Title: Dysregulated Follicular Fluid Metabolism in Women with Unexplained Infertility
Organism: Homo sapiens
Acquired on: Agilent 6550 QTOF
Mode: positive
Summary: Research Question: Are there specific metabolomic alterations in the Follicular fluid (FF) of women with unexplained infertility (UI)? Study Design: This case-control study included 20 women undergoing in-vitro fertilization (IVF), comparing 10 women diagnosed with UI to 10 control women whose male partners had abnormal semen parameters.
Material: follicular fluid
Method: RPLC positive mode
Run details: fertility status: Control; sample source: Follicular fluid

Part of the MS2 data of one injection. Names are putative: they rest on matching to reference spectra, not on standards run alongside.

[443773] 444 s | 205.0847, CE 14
{161.133[5] 161.093[6] 150.025[7] 149.023[100](C8H5O3+ (loss of C4H8)) 123.079[4] 121.024[3] 103.002[3]}
ID: Ion formula C12H13O3+; adduct and structure open. May be an in-source fragment.

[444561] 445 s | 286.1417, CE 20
{286.142[26](C17H20NO3+ (precursor)) 270.276[9] 202.057[8] 201.052[100](C12H9O3+ (loss of C5H11N)) 171.043[21](C11H7O2+) 143.047[20](C10H7O+) 135.043[36](C8H7O2+) 115.054[13](C9H7+) 112.074[10](C6H10NO+) 106.086[11]}
ID: Tentative: Piperine (C17H19NO3, [M+H]+), C(C=Cc1ccc2c(c1)OCO2)=CC(=O)N1CCCCC1, or a close isomer.

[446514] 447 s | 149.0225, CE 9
{149.023[100](C8H5O3+ (precursor)) 122.030[1] 121.027[14](C7H5O2+ (loss of CO))}
ID: Ion formula C8H5O3+; adduct and structure open. May be an in-source fragment.

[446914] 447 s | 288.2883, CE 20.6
{288.288[100](C17H38NO2+ (precursor)) 270.277[8](C17H36NO+ (loss of H2O)) 244.258[3] 202.057[7] 152.061[3] 144.048[4] 116.058[7] 109.064[3] 106.086[29](C4H12NO2+) 102.091[13](C5H12NO+)}
ID: Ion formula C17H38NO2+; adduct and structure open.
Structure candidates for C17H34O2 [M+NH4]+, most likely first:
Methyl hexadecanoate, CCCCCCCCCCCCCCCC(=O)OC: 0.30
FA 17:0, CCCCCCCCCCCCCCCCC(=O)O: 0.16
none of these: 0.54

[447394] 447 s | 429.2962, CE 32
{175.148[14](C13H19+) 173.130[19](C13H17+) 159.115[14](C12H15+) 157.100[18](C12H13+) 123.081[23] 121.099[30] 119.048[14](C8H7O+) 116.106[16] 109.064[100](C7H9O+) 107.083[19]}
ID: Ion formula C27H41O4+; adduct and structure open.

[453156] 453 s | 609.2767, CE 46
{397.207[12] 365.183[9](C22H25N2O3+) 236.128[25](C13H18NO3+) 195.063[100](C10H11O4+) 190.083[11] 174.090[94](C11H12NO+) 167.067[9] 161.080[10] 159.067[11](C10H9NO+•) 120.080[16]}
ID: Level 3: C33H40N2O9 | [M+H]+ | Reserpine or isomer | c1cc2c3c([nH]c2cc1OC)C1CC2C(CC(OC(=O)c4cc(OC)c(OC)c(OC)c4)C(OC)C2C(=O)OC)CN1CC3

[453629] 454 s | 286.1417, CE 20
{286.141[32](C17H20NO3+ (precursor)) 218.152[12] 201.053[100](C12H9O3+ (loss of C5H11N)) 175.111[5] 171.042[13](C11H7O2+) 159.040[5] 143.048[19](C10H7O+) 135.042[36](C8H7O2+) 115.054[13](C9H7+) 112.075[14](C6H10NO+)}
ID: [M+H]+ of Piperine (C17H19NO3); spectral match. O=C(C=CC=Cc1ccc2c(c1)OCO2)N1CCCCC1

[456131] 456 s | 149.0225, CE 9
{149.023[100](C8H5O3+ (precursor)) 134.106[1] 122.030[1] 121.027[18](C7H5O2+ (loss of CO)) 109.078[1]}
ID: Ion formula C8H5O3+; adduct and structure open. May be an in-source fragment.

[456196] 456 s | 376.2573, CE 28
{376.256[100](C21H34N3O3+ (precursor)) 302.183[65](C17H24N3O2+ (loss of C4H10O)) 293.200[12](C20H25N2+ (loss of CH9NO3)) 293.183[14](C16H25N2O3+ (loss of C5H9N)) 292.200[19](C16H26N3O2+ (loss of C5H8O)) 275.172[13](C16H23N2O2+) 218.127[10](C12H16N3O+) 209.127[19](C11H17N2O2+) 191.117[7](C11H15N2O+) 109.064[9](C7H9O+)}
ID: Best ion formula, uncertain: C21H34N3O3+.

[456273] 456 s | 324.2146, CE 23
{309.056[7] 245.121[6] 237.151[3] 233.158[6] 199.108[6] 154.081[6] 153.109[7] 150.025[10] 149.021[100](C8H5O3+) 137.054[4]}
ID: Ion formula C18H30NO4+; adduct and structure open. Likely class: Benzene and substituted derivatives.

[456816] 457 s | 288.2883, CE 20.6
{288.288[100](C17H38NO2+ (precursor)) 270.277[7](C17H36NO+ (loss of H2O)) 205.158[5] 202.056[21] 201.053[8] 160.088[3] 119.088[3] 116.058[4] 106.085[47](C4H12NO2+) 102.091[5](C5H12NO+)}
ID: Ion formula C17H38NO2+; adduct and structure open.
Structure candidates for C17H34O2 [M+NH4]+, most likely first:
Methyl hexadecanoate, CCCCCCCCCCCCCCCC(=O)OC: 0.30
FA 17:0, CCCCCCCCCCCCCCCCC(=O)O: 0.11
none of these: 0.59

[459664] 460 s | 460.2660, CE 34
{169.099[6](C13H13+) 157.101[8](C12H13+) 150.136[5] 135.079[40](C9H11O+) 129.053[11](C6H9O3+) 125.094[9](C8H13O+) 119.084[100](C9H11+) 109.064[16](C7H9O+) 107.084[11] 105.068[5]}
ID: Ion formula C26H38NO6+; adduct and structure open.

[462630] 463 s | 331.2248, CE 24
{331.225[15](C21H31O3+ (precursor)) 271.202[15] 187.109[12] 157.101[9](C12H13+) 147.115[8](C11H15+) 145.099[8] 123.079[22](C8H11O+) 109.101[8](C8H13+) 109.064[100](C7H9O+) 102.090[8]}
ID: Ion formula C21H31O3+; adduct and structure open.

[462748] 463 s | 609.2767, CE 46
{397.208[19](C23H29N2O4+) 365.181[10] 236.125[26](C13H18NO3+) 195.063[98](C10H11O4+) 192.098[8] 174.089[100](C11H12NO+) 160.074[19](C10H10NO+) 152.047[9] 144.077[8] 121.063[10]}
ID: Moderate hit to Reserpine, COC(=O)C1C2CC3c4[nH]c5cc(OC)ccc5c4CCN3CC2CC(OC(=O)c2cc(OC)c(OC)c(OC)c2)C1OC; C33H40N2O9 as [M+H]+. The formula is firmer than the structure.

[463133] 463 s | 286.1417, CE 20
{286.142[33](C17H20NO3+ (precursor)) 218.152[12] 202.054[9] 201.052[100](C12H9O3+ (loss of C5H11N)) 173.059[8](C11H9O2+) 171.042[12](C11H7O2+) 143.048[25](C10H7O+) 135.043[31](C8H7O2+) 115.053[13](C9H7+) 112.074[16](C6H10NO+)}
ID: [M+H]+ of C17H19NO3. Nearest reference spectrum Piperine, O=C(C=CC=Cc1ccc2c(c1)OCO2)N1CCCCC1; the fit is partial, so an isomer is as likely.

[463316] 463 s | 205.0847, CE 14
{192.087[10] 187.146[5] 151.054[6](C12H7+ (loss of 3 H2O)) 150.025[15] 149.095[4](C10H13O+ (loss of C2O2)) 149.023[100](C8H5O3+ (loss of C4H8)) 145.100[4] 137.067[6] 129.069[4](C10H9+ (loss of C2H4O3)) 121.029[15](C7H5O2+ (loss of C5H8O))}
ID: Ion formula C12H13O3+; adduct and structure open.

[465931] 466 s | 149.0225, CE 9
{149.022[100](C8H5O3+ (precursor)) 131.083[2] 122.031[1] 121.028[22](C7H5O2+ (loss of CO)) 107.074[2]}
ID: Ion formula C8H5O3+; adduct and structure open.

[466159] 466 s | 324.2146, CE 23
{248.156[4] 238.111[8] 232.847[7] 227.178[5](C17H23+ (loss of CH7NO4)) 209.133[4] 165.110[6] 163.111[4](C11H15O+) 161.952[4] 149.022[100](C8H5O3+) 121.097[4]}
ID: Ion formula C18H30NO4+; adduct and structure open.

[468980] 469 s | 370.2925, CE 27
{370.290[37](C21H40NO4+ (precursor)) 311.218[22](C18H31O4+ (loss of C3H9N)) 268.260[100](C17H34NO+) 251.172[16] 149.133[25] 144.100[36](C7H14NO2+) 135.115[30](C10H15+) 125.131[19](C9H17+) 111.114[38] 109.101[22](C8H13+)}
ID: Ion formula C21H40NO4+; adduct and structure open.

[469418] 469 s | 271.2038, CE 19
{271.203[100](C19H27O+ (precursor)) 253.194[59](C19H25+ (loss of H2O)) 175.147[42](C13H19+ (loss of C6H8O)) 171.115[29] 159.115[33](C12H15+) 157.098[31] 147.116[29](C11H15+) 133.100[33](C10H13+) 109.064[98](C7H9O+) 105.068[34](C8H9+)}
ID: Ion formula C19H27O+; adduct and structure open.

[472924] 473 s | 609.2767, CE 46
{448.186[10] 365.182[13] 333.158[6](C21H21N2O2+) 262.119[6] 236.127[9](C13H18NO3+) 195.063[100](C10H11O4+) 188.105[7](C12H14NO+) 174.090[65](C11H12NO+) 162.086[7] 159.067[11](C10H9NO+•)}
ID: [M+H]+ of C33H40N2O9. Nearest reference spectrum Reserpine, COC(=O)C1C2CC3c4[nH]c5cc(OC)ccc5c4CCN3CC2CC(OC(=O)c2cc(OC)c(OC)c(OC)c2)C1OC; the fit is partial, so an isomer is as likely.

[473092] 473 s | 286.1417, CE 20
{286.143[32](C17H20NO3+ (precursor)) 202.057[7] 201.054[100](C12H9O3+ (loss of C5H11N)) 173.060[7] 171.043[18](C11H7O2+) 143.047[15](C10H7O+) 135.043[26](C8H7O2+) 115.054[13](C9H7+) 112.075[9](C6H10NO+) 106.086[7]}
ID: Formula C17H19NO3, ion [M+H]+. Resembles Piperine (O=C(C=CC=Cc1ccc2c(c1)OCO2)N1CCCCC1) but not peak for peak; possibly an isomer.

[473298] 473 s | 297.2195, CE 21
{297.220[100](C21H29O+ (precursor)) 239.177[33](C18H23+ (loss of C3H6O)) 225.161[19](C17H21+ (loss of C4H8O)) 185.132[17](C14H17+) 183.115[17](C14H15+) 173.132[24](C13H17+) 159.119[21] 145.100[19](C11H13+) 131.084[24](C10H11+) 107.085[24](C8H11+)}
ID: Ion formula C21H29O+; adduct and structure open.

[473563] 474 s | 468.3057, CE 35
{185.075[4] 184.072[100](C5H15NO4P+) 166.060[6] 124.999[16](C2H6O4P+) 109.064[4] 105.110[4] 104.107[37](C5H14NO+)}
ID: Fragments are those of a lysophosphatidylcholine. Mass fits LPC 14:0, C22H46NO7P, as [M+H]+.

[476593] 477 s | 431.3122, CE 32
{253.196[16] 145.099[13] 141.091[14] 131.084[11](C10H11+) 123.079[19](C8H11O+) 121.064[19](C8H9O+) 116.106[12] 109.064[100](C7H9O+) 107.085[23](C8H11+) 105.069[64](C8H9+)}
ID: Ion C27H43O4+, likely [M+H]+ of C27H42O4; structure open.

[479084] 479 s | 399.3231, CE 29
{271.203[69](C19H27O+) 254.197[58] 159.116[72](C12H15+) 157.100[66](C12H13+) 147.116[60](C11H15+) 133.100[79](C10H13+) 131.086[84] 121.101[68](C9H13+) 109.100[100](C8H13+) 107.084[75](C8H11+)}
ID: Ion formula C27H43O2+; adduct and structure open.

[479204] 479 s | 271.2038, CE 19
{271.203[88](C19H27O+ (precursor)) 253.191[76] 175.148[43](C13H19+ (loss of C6H8O)) 173.131[25](C13H17+ (loss of C6H10O)) 159.115[35](C12H15+) 145.099[27](C11H13+) 121.101[33](C9H13+) 119.085[23](C9H11+) 109.064[100](C7H9O+) 107.084[23]}
ID: Ion formula C19H27O+; adduct and structure open.
Structure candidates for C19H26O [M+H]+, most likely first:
Androstadienoned, CC12C=CCC1C1CCC3=CC(=O)CCC3(C)C1CC2: 0.08
CC12CCC(=O)C=C1CCC1C2CCC23CC2CCC13: 0.05
CC1CC=C2C1CCC1C2CCC2=CC(=O)CCC21C: 0.05
none of these: 0.82

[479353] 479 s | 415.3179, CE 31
{159.116[23](C12H15+) 147.115[17](C11H15+) 135.078[13] 133.100[29](C10H13+) 121.099[16] 119.085[49](C9H11+) 109.101[20](C8H13+) 109.064[100](C7H9O+) 107.085[19](C8H11+) 105.069[14](C8H9+)}
ID: Ion C27H43O3+, likely [M+H]+ of C27H42O3; structure open. Likely class: Steroids and steroid derivatives.

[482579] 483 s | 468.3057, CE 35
{185.075[3] 184.072[100](C5H15NO4P+) 166.060[2] 124.998[16](C2H6O4P+) 105.110[4] 104.106[53](C5H14NO+)}
ID: [M+H]+ of LPC 14:0, C22H46NO7P (rule-based lipid annotation).

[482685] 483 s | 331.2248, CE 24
{331.224[12](C21H31O3+ (precursor)) 295.202[18] 159.116[13](C12H15+) 145.100[16](C11H13+) 133.100[9](C10H13+) 123.081[11] 121.101[12](C9H13+) 119.083[8] 109.064[100](C7H9O+) 107.084[12](C8H11+)}
ID: [M+H]+ of C21H30O3. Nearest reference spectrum hydroxyprogesterone, CC(=O)C1(O)CCC2C3CCC4=CC(=O)CCC4(C)C3CCC21C; the fit is partial, so an isomer is as likely. The spectrum does not separate it from 17alpha-hydroxyprogesterone (CC(=O)C1(O)CCC2C3CC=C4CC(=O)CCC4(C)C3CCC21C).
